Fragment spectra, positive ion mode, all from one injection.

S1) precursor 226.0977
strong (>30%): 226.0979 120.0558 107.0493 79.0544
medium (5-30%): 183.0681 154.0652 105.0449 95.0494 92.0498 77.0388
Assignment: Neutral formula C13H11N3O ([M+H]+); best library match Drometrizole, SMILES c12ccccc1nn(-c1cc(C)ccc1O)n2. RT = 30.6 min.
Assigned peaks: 77.0388 C6H5+ phenyl | 79.0544 C6H7+ (C7H5N3O lost) | 92.0498 C6H6N+ (C7H6N2O lost) | 95.0494 C6H7O+ (C7H5N3 lost) | 105.0449 C6H5N2+ (C7H7NO lost) | 107.0493 C7H7O+ from *c1cc(C)ccc1O | 120.0558 C6H6N3+ from *n1nc2ccccc2n1 | 154.0652 C11H8N+ (C2H4N2O lost) | 183.0681 C12H9NO+• | 226.0979 C13H12N3O+ (precursor)

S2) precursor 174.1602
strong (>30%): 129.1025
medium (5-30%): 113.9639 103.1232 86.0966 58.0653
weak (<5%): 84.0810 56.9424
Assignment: The ion is C8H20N3O+. Confidence 0.98. RT = 30.3 min.
Assigned peaks: 58.0653 C3H8N+ (C5H12N2O lost) | 84.0810 C5H10N+ (C3H10N2O lost) | 86.0966 C5H12N+ (C3H8N2O lost) | 103.1232 C5H15N2+ (C3H5NO lost) | 129.1025 C6H13N2O+ (C2H7N lost)
Possible structures for C8H19N3O [M+H]+ (probability): 30% 1-[3-(dimethylamino)propyl]-3-ethylurea, CCNC(=O)NCCCN(C)C | 3% 3-[3-(dimethylamino)propyl]-1,1-dimethylurea, CN(C)CCCNC(=O)N(C)C | 67% none of these

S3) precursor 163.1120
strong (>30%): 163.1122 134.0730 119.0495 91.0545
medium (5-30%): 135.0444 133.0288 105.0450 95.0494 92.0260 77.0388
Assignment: The ion is C11H15O+. Confidence 1.00. RT = 30.1 min.
Assigned peaks: 77.0388 C6H5+ (C5H10O lost) | 91.0545 C7H7+ (C4H8O lost) | 95.0494 C6H7O+ (C5H8 lost) | 119.0495 C8H7O+ (C3H8 lost) | 134.0730 C9H10O+• | 163.1122 C11H15O+ (precursor)
Possible structures for C11H14O [M+H]+ (probability): 29% 1-(4-propylphenyl)ethanone, CCCc1ccc(C(C)=O)cc1 | 71% none of these

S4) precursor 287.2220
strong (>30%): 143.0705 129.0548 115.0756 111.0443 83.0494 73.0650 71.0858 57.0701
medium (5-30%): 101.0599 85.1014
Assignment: Likely formula C16H30O4 ([M+H]+, ion C16H31O4+). Likely class: Fatty Acyls. Confidence 1.00. RT = 30.6 min.
Assigned peaks: 57.0701 C4H9+ | 71.0858 C5H11+ | 73.0650 C4H9O+ | 83.0494 C5H7O+ | 85.1014 C6H13+ | 101.0599 C5H9O2+ (C11H22O2 lost) | 111.0443 C6H7O2+ (C10H24O2 lost) | 115.0756 C6H11O2+ (C10H20O2 lost) | 129.0548 C6H9O3+ (C10H22O lost) | 143.0705 C7H11O3+ (C9H20O lost)
Possible structures for C16H30O4 [M+H]+ (probability): 33% 1-O-methyl 6-O-nonyl hexanedioate, CCCCCCCCCOC(=O)CCCCC(=O)OC | 18% 7-nonoxy-7-oxoheptanoic acid, CCCCCCCCCOC(=O)CCCCCC(=O)O | 49% none of these

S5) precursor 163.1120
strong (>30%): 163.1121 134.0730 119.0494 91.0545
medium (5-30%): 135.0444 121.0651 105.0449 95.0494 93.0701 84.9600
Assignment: The ion is C11H15O+. Confidence 1.00. RT = 30.2 min.
Assigned peaks: 91.0545 C7H7+ (C4H8O lost) | 93.0701 C7H9+ (C4H6O lost) | 95.0494 C6H7O+ (C5H8 lost) | 119.0494 C8H7O+ (C3H8 lost) | 121.0651 C8H9O+ (C3H6 lost) | 134.0730 C9H10O+• | 163.1121 C11H15O+ (precursor)
Possible structures for C11H14O [M+H]+ (probability): 47% 1-(4-propylphenyl)ethanone, CCCc1ccc(C(C)=O)cc1 | 53% none of these

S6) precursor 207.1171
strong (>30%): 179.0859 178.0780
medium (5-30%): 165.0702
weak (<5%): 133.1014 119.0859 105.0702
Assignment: The ion is C16H15+. Confidence 0.99. RT = 30.0 min.
Assigned peaks: 165.0702 C13H9+ (C3H6 lost) | 178.0780 C14H10+• | 179.0859 C14H11+ (C2H4 lost)

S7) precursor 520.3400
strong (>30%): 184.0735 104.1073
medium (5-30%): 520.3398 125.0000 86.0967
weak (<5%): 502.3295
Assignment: [M+H]+ of LPC 18:2, C26H50NO7P (rule-based lipid annotation). RT = 30.7 min.
Assigned peaks: 86.0967 C5H12N+ | 104.1073 C5H14NO+ | 125.0000 C2H6O4P+ | 184.0735 C5H15NO4P+ | 502.3295 C26H49NO6P+ (H2O lost) | 520.3398 C26H51NO7P+ (precursor)

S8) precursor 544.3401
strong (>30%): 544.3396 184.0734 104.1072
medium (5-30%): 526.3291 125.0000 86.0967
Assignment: Level 3: LPC 20:4 | C28H50NO7P | [M+H]+. RT = 30.7 min.
Assigned peaks: 86.0967 C5H12N+ | 104.1072 C5H14NO+ | 125.0000 C2H6O4P+ | 184.0734 C5H15NO4P+ | 526.3291 C28H49NO6P+ (H2O lost) | 544.3396 C28H51NO7P+ (precursor)

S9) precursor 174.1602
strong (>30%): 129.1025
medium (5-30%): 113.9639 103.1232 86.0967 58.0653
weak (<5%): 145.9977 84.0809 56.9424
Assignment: The ion is C8H20N3O+. Confidence 0.98. RT = 30.5 min.
Assigned peaks: 58.0653 C3H8N+ (C5H12N2O lost) | 86.0967 C5H12N+ (C3H8N2O lost) | 103.1232 C5H15N2+ (C3H5NO lost) | 129.1025 C6H13N2O+ (C2H7N lost)
Possible structures for C8H19N3O [M+H]+ (probability): 30% 1-[3-(dimethylamino)propyl]-3-ethylurea, CCNC(=O)NCCCN(C)C | 3% 3-[3-(dimethylamino)propyl]-1,1-dimethylurea, CN(C)CCCNC(=O)N(C)C | 67% none of these

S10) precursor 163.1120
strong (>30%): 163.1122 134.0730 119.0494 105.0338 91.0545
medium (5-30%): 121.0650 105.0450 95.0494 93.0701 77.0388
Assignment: The ion is C11H15O+. Confidence 1.00. RT = 30.0 min.
Assigned peaks: 77.0388 C6H5+ (C5H10O lost) | 91.0545 C7H7+ (C4H8O lost) | 93.0701 C7H9+ (C4H6O lost) | 95.0494 C6H7O+ (C5H8 lost) | 105.0338 C7H5O+ (C4H10 lost) | 119.0494 C8H7O+ (C3H8 lost) | 121.0650 C8H9O+ (C3H6 lost) | 134.0730 C9H10O+• | 163.1122 C11H15O+ (precursor)
Possible structures for C11H14O [M+H]+ (probability): 29% 1-(4-propylphenyl)ethanone, CCCc1ccc(C(C)=O)cc1 | 71% none of these

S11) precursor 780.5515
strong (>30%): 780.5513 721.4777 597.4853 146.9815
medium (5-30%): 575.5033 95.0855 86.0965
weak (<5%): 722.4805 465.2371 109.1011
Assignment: Likely formula C42H80NO8P ([M+Na]+, ion C42H80NNaO8P+). Likely class: Glycerophospholipids. Confidence 0.97. RT = 30.8 min.
Assigned peaks: 86.0965 C5H12N+ | 95.0855 C7H11+ | 109.1011 C8H13+ | 146.9815 C2H5NaO4P+ | 465.2371 C23H39NaO6P+ | 721.4777 C39H71NaO8P+ (C3H9N lost) | 780.5513 C42H80NNaO8P+ (precursor)

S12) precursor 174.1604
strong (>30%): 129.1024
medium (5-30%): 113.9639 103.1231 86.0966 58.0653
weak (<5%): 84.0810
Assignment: The ion is C8H20N3O+. Confidence 0.98. RT = 30.4 min.
Assigned peaks: 58.0653 C3H8N+ (C5H12N2O lost) | 84.0810 C5H10N+ (C3H10N2O lost) | 86.0966 C5H12N+ (C3H8N2O lost) | 103.1231 C5H15N2+ (C3H5NO lost) | 129.1024 C6H13N2O+ (C2H7N lost)
Possible structures for C8H19N3O [M+H]+ (probability): 30% 1-[3-(dimethylamino)propyl]-3-ethylurea, CCNC(=O)NCCCN(C)C | 3% 3-[3-(dimethylamino)propyl]-1,1-dimethylurea, CN(C)CCCNC(=O)N(C)C | 67% none of these

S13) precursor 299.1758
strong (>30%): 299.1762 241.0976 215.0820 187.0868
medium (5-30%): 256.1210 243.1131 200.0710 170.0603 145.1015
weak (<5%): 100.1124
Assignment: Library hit: 6PPD-quinone; C18H22N2O2; [M+H]+; CC(C)CC(C)NC1=CC(=O)C(Nc2ccccc2)=CC1=O. RT = 29.9 min.
Assigned peaks: 170.0603 C11H8NO+ (C7H15NO lost) | 187.0868 C11H11N2O+ (C7H12O lost) | 200.0710 C12H10NO2+ (C6H13N lost) | 215.0820 C12H11N2O2+ (C6H12 lost) | 241.0976 C14H13N2O2+ from *C(C)NC1=CC(=O)C(Nc2ccccc2)=CC1=O | 243.1131 C14H15N2O2+ from *C(C)NC1=CC(=O)C(Nc2ccccc2)=CC1=O | 256.1210 C15H16N2O2+• | 299.1762 C18H23N2O2+ (precursor)

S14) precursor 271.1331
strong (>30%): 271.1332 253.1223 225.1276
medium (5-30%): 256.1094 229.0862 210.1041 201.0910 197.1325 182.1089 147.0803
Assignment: The ion is C17H19O3+. Confidence 0.99. RT = 29.7 min.
Assigned peaks: 147.0803 C10H11O+ (C7H8O2 lost) | 182.1089 C14H14+• | 197.1325 C15H17+ (C2H2O3 lost) | 201.0910 C13H13O2+ (C4H6O lost) | 210.1041 C15H14O+• | 225.1276 C16H17O+ (CH2O2 lost) | 229.0862 C14H13O3+ (C3H6 lost) | 253.1223 C17H17O2+ (H2O lost) | 256.1094 C16H16O3+• | 271.1332 C17H19O3+ (precursor)

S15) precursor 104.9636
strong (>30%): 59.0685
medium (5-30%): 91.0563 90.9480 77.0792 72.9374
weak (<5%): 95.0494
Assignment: Unassigned. RT = 29.8 min

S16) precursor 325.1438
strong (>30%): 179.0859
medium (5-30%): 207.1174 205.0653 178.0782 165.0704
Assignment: Likely formula C20H20O4 ([M+H]+, ion C20H21O4+). Confidence 0.96. RT = 29.9 min.
Assigned peaks: 165.0704 C13H9+ (C7H12O4 lost) | 178.0782 C14H10+• | 179.0859 C14H11+ (C6H10O4 lost) | 205.0653 C15H9O+ (C5H12O3 lost) | 207.1174 C16H15+ (C4H6O4 lost)
Possible structures for C20H20O4 [M+H]+ (probability): 30% ethyl 9-(2-ethoxy-2-oxoethyl)fluorene-9-carboxylate, CCOC(=O)CC1(C(=O)OCC)c2ccccc2-c2ccccc21 | 8% CCOC(=O)C1(C(=O)OCC)Cc2ccccc2-c2ccccc21 (in silico) | 7% diethyl 2-(9H-fluoren-9-yl)propanedioate, CCOC(=O)C(C(=O)OCC)C1c2ccccc2-c2ccccc21 | 55% none of these

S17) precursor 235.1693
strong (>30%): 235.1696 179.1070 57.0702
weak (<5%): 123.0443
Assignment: [M+H]+ of 3,5-Ditert-butyl-4-hydroxybenzaldehyde (C15H22O2); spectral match. CC(C)(C)c1cc(C=O)cc(C(C)(C)C)c1O Ambiguous: Petasol (C=C(C)C1CC2(C)C(=CC1=O)CCC(O)C2C) fits too. Compound class: Organooxygen compounds. RT = 29.9 min.
Assigned peaks: 57.0702 C4H9+ (C11H14O2 lost) | 123.0443 C7H7O2+ (C8H16 lost) | 179.1070 C11H15O2+ (C4H8 lost) | 235.1696 C15H23O2+ (precursor)

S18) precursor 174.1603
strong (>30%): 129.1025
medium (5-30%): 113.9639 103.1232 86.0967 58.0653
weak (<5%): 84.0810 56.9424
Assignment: The ion is C8H20N3O+. Confidence 0.98. RT = 30.9 min.
Assigned peaks: 58.0653 C3H8N+ (C5H12N2O lost) | 86.0967 C5H12N+ (C3H8N2O lost) | 103.1232 C5H15N2+ (C3H5NO lost) | 129.1025 C6H13N2O+ (C2H7N lost)
Possible structures for C8H19N3O [M+H]+ (probability): 30% 1-[3-(dimethylamino)propyl]-3-ethylurea, CCNC(=O)NCCCN(C)C | 3% 3-[3-(dimethylamino)propyl]-1,1-dimethylurea, CN(C)CCCNC(=O)N(C)C | 67% none of these

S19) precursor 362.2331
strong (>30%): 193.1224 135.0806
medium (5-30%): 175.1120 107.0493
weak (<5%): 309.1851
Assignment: [M+NH4]+ of Bisphenol A bis(2-hydroxypropyl) ether (C21H28O4); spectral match. CC(O)COc1ccc(C(C)(C)c2ccc(OCC(C)O)cc2)cc1. Class: Benzenoids > Benzene and substituted derivatives. RT = 29.6 min.
Assigned peaks: 107.0493 C7H7O+ | 135.0806 C9H11O+ | 175.1120 C12H15O+ (C9H17NO3 lost) | 193.1224 C12H17O2+ from *C(C)(C)c1ccc(OCC(C)O)cc1 | 309.1851 C21H25O2+ (2 H2O + NH3 lost)

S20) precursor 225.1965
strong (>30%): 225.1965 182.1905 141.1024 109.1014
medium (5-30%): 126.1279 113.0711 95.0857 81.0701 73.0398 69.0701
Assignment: Likely formula C13H24N2O ([M+H]+, ion C13H25N2O+). Confidence 0.94. RT = 29.6 min.
Assigned peaks: 69.0701 C5H9+ (C8H16N2O lost) | 73.0398 C2H5N2O+ (C11H20 lost) | 81.0701 C6H9+ (C7H16N2O lost) | 95.0857 C7H11+ (C6H14N2O lost) | 109.1014 C8H13+ (C5H12N2O lost) | 113.0711 C5H9N2O+ (C8H16 lost) | 126.1279 C8H16N+ (C5H9NO lost) | 141.1024 C7H13N2O+ (C6H12 lost) | 182.1905 C12H24N+ (HNCO lost) | 225.1965 C13H25N2O+ (precursor)

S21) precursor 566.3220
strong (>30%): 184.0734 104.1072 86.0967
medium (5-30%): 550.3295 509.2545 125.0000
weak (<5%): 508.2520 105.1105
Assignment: The ion is C28H50NNaO7P+. Likely class: Glycerophospholipids. Confidence 0.98. RT = 30.7 min.
Assigned peaks: 86.0967 C5H12N+ | 104.1072 C5H14NO+ | 509.2545 C24H41NNaO7P+•

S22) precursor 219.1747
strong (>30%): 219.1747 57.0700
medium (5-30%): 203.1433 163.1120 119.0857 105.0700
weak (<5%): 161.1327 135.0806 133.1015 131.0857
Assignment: The ion is C15H23O+. Likely class: Benzene and substituted derivatives. Confidence 1.00. RT = 30.2 min.
Assigned peaks: 57.0700 C4H9+ (C11H14O lost) | 105.0700 C8H9+ (C7H14O lost) | 119.0857 C9H11+ (C6H12O lost) | 131.0857 C10H11+ (C5H12O lost) | 133.1015 C10H13+ (C5H10O lost) | 135.0806 C9H11O+ (C6H12 lost) | 161.1327 C12H17+ (C3H6O lost) | 163.1120 C11H15O+ (C4H8 lost) | 203.1433 C14H19O+ (CH4 lost) | 219.1747 C15H23O+ (precursor)

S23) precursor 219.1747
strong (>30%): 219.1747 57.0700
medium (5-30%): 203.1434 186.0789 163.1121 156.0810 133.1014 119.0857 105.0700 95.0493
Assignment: The ion is C15H23O+. Likely class: Benzene and substituted derivatives. May be an in-source fragment. Confidence 1.00. RT = 30.0 min.
Assigned peaks: 57.0700 C4H9+ (C11H14O lost) | 95.0493 C6H7O+ (C9H16 lost) | 105.0700 C8H9+ (C7H14O lost) | 119.0857 C9H11+ (C6H12O lost) | 133.1014 C10H13+ (C5H10O lost) | 163.1121 C11H15O+ (C4H8 lost) | 203.1434 C14H19O+ (CH4 lost) | 219.1747 C15H23O+ (precursor)

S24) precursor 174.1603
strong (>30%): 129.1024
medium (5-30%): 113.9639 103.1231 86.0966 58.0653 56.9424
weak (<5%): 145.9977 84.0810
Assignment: The ion is C8H20N3O+. Confidence 0.98. RT = 30.4 min.
Assigned peaks: 58.0653 C3H8N+ (C5H12N2O lost) | 84.0810 C5H10N+ (C3H10N2O lost) | 86.0966 C5H12N+ (C3H8N2O lost) | 103.1231 C5H15N2+ (C3H5NO lost) | 129.1024 C6H13N2O+ (C2H7N lost)
Possible structures for C8H19N3O [M+H]+ (probability): 30% 1-[3-(dimethylamino)propyl]-3-ethylurea, CCNC(=O)NCCCN(C)C | 3% 3-[3-(dimethylamino)propyl]-1,1-dimethylurea, CN(C)CCCNC(=O)N(C)C | 67% none of these

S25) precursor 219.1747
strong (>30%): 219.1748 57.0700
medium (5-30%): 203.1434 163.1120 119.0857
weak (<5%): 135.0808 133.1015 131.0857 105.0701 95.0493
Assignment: The ion is C15H23O+. Likely class: Benzene and substituted derivatives. May be an in-source fragment. Confidence 1.00. RT = 30.1 min.
Assigned peaks: 57.0700 C4H9+ (C11H14O lost) | 95.0493 C6H7O+ (C9H16 lost) | 105.0701 C8H9+ (C7H14O lost) | 119.0857 C9H11+ (C6H12O lost) | 131.0857 C10H11+ (C5H12O lost) | 133.1015 C10H13+ (C5H10O lost) | 135.0808 C9H11O+ (C6H12 lost) | 163.1120 C11H15O+ (C4H8 lost) | 203.1434 C14H19O+ (CH4 lost) | 219.1748 C15H23O+ (precursor)

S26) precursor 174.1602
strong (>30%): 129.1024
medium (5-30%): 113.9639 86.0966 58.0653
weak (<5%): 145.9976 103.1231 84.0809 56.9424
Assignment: The ion is C8H20N3O+. Confidence 0.98. RT = 30.3 min.
Assigned peaks: 58.0653 C3H8N+ (C5H12N2O lost) | 86.0966 C5H12N+ (C3H8N2O lost) | 103.1231 C5H15N2+ (C3H5NO lost) | 129.1024 C6H13N2O+ (C2H7N lost)
Possible structures for C8H19N3O [M+H]+ (probability): 30% 1-[3-(dimethylamino)propyl]-3-ethylurea, CCNC(=O)NCCCN(C)C | 3% 3-[3-(dimethylamino)propyl]-1,1-dimethylurea, CN(C)CCCNC(=O)N(C)C | 67% none of these

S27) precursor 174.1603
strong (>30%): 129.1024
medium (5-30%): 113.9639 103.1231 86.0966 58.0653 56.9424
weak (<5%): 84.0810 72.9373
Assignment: The ion is C8H20N3O+. Confidence 0.98. RT = 29.8 min.
Assigned peaks: 58.0653 C3H8N+ (C5H12N2O lost) | 86.0966 C5H12N+ (C3H8N2O lost) | 103.1231 C5H15N2+ (C3H5NO lost) | 129.1024 C6H13N2O+ (C2H7N lost)
Possible structures for C8H19N3O [M+H]+ (probability): 30% 1-[3-(dimethylamino)propyl]-3-ethylurea, CCNC(=O)NCCCN(C)C | 3% 3-[3-(dimethylamino)propyl]-1,1-dimethylurea, CN(C)CCCNC(=O)N(C)C | 67% none of these

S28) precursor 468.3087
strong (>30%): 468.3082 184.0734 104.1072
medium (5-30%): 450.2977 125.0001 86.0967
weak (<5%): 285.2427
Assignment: LPC 14:0, C22H46NO7P, [M+H]+; lysophosphatidylcholine by its class-specific fragments. The spectrum gives chain length, not branching or attachment site. RT = 30.5 min.
Assigned peaks: 86.0967 C5H12N+ | 104.1072 C5H14NO+ | 125.0001 C2H6O4P+ | 184.0734 C5H15NO4P+ | 450.2977 C22H45NO6P+ (H2O lost) | 468.3082 C22H47NO7P+ (precursor)

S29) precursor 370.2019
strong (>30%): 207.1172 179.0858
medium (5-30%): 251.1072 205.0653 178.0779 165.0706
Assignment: The ion is C22H28NO4+. Confidence 0.92. RT = 29.9 min.
Assigned peaks: 165.0706 C13H9+ | 179.0858 C14H11+ (C8H17NO4 lost) | 207.1172 C16H15+ (C6H13NO4 lost) | 251.1072 C17H15O2+ (C5H13NO2 lost)

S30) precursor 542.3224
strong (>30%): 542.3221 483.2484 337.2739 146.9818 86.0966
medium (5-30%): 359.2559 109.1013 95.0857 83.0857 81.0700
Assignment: Likely formula C26H50NO7P ([M+Na]+, ion C26H50NNaO7P+). Likely class: Glycerophospholipids. Confidence 0.98. RT = 30.6 min.
Assigned peaks: 81.0700 C6H9+ | 83.0857 C6H11+ | 86.0966 C5H12N+ | 95.0857 C7H11+ | 109.1013 C8H13+ | 146.9818 C2H5NaO4P+ | 337.2739 C21H37O3+ | 359.2559 C21H36NaO3+ (C5H14NO4P lost) | 483.2484 C23H41NaO7P+ (C3H9N lost) | 542.3221 C26H50NNaO7P+ (precursor)

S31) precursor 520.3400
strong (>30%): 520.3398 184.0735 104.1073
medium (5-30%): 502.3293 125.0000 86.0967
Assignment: LPC 18:2, C26H50NO7P, [M+H]+; lysophosphatidylcholine by its class-specific fragments. RT = 30.8 min.
Assigned peaks: 86.0967 C5H12N+ | 104.1073 C5H14NO+ | 125.0000 C2H6O4P+ | 184.0735 C5H15NO4P+ | 502.3293 C26H49NO6P+ (H2O lost) | 520.3398 C26H51NO7P+ (precursor)

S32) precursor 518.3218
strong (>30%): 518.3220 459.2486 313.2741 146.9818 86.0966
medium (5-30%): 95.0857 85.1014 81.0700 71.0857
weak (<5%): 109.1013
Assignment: The ion is C24H50NNaO7P+. Likely class: Glycerophospholipids. Confidence 1.00. RT = 30.9 min.
Assigned peaks: 71.0857 C5H11+ | 81.0700 C6H9+ | 85.1014 C6H13+ | 86.0966 C5H12N+ | 95.0857 C7H11+ | 109.1013 C8H13+ | 146.9818 C2H5NaO4P+ | 313.2741 C19H37O3+ | 459.2486 C21H41NaO7P+ (C3H9N lost) | 518.3220 C24H50NNaO7P+ (precursor)

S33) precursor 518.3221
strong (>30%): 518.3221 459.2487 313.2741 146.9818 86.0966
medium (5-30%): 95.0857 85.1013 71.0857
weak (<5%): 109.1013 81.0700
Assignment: The ion is C24H50NNaO7P+. Likely class: Glycerophospholipids. Confidence 1.00. RT = 30.8 min.
Assigned peaks: 71.0857 C5H11+ | 81.0700 C6H9+ | 85.1013 C6H13+ | 86.0966 C5H12N+ | 95.0857 C7H11+ | 109.1013 C8H13+ | 146.9818 C2H5NaO4P+ | 313.2741 C19H37O3+ | 459.2487 C21H41NaO7P+ (C3H9N lost) | 518.3221 C24H50NNaO7P+ (precursor)

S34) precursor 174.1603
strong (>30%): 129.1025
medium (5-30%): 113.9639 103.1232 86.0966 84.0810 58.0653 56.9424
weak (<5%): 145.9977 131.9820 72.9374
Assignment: The ion is C8H20N3O+. Confidence 0.98. RT = 29.8 min.
Assigned peaks: 58.0653 C3H8N+ (C5H12N2O lost) | 84.0810 C5H10N+ (C3H10N2O lost) | 86.0966 C5H12N+ (C3H8N2O lost) | 103.1232 C5H15N2+ (C3H5NO lost) | 129.1025 C6H13N2O+ (C2H7N lost)
Possible structures for C8H19N3O [M+H]+ (probability): 30% 1-[3-(dimethylamino)propyl]-3-ethylurea, CCNC(=O)NCCCN(C)C | 3% 3-[3-(dimethylamino)propyl]-1,1-dimethylurea, CN(C)CCCNC(=O)N(C)C | 67% none of these

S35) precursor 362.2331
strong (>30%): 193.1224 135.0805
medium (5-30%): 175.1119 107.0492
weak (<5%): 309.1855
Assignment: Level 2: Bisphenol A bis(2-hydroxypropyl) ether | C21H28O4 | [M+NH4]+ | C(C)(O)COc1ccc(C(C)(C)c2ccc(OCC(C)O)cc2)cc1. (Benzene and substituted derivatives). RT = 29.6 min.
Assigned peaks: 107.0492 C7H7O+ | 135.0805 C9H11O+ | 175.1119 C12H15O+ (C9H17NO3 lost) | 193.1224 C12H17O2+ from *C(C)(C)c1ccc(OCC(C)O)cc1 | 309.1855 C21H25O2+ (2 H2O + NH3 lost)

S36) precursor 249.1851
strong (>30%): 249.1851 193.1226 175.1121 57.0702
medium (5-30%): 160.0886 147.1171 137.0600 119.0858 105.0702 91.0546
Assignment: The ion is C16H25O2+. Confidence 1.00. RT = 29.9 min.
Assigned peaks: 57.0702 C4H9+ (C12H16O2 lost) | 91.0546 C7H7+ (C9H18O2 lost) | 105.0702 C8H9+ (C8H16O2 lost) | 119.0858 C9H11+ (C7H14O2 lost) | 137.0600 C8H9O2+ (C8H16 lost) | 147.1171 C11H15+ (C5H10O2 lost) | 160.0886 C11H12O+• | 175.1121 C12H15O+ (C4H10O lost) | 193.1226 C12H17O2+ (C4H8 lost) | 249.1851 C16H25O2+ (precursor)

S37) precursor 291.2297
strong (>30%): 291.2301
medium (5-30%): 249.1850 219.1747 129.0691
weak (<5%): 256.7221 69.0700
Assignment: Unknown. RT = 30.0 min

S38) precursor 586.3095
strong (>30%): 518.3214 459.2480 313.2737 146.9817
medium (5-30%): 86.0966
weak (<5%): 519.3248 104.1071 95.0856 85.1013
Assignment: Not annotated. RT = 30.8 min

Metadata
MS platform: Orbitrap ID-X
Preparation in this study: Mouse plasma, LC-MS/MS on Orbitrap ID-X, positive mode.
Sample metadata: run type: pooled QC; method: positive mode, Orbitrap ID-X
Dataset: Snake Metabolomics bothrops Daboia
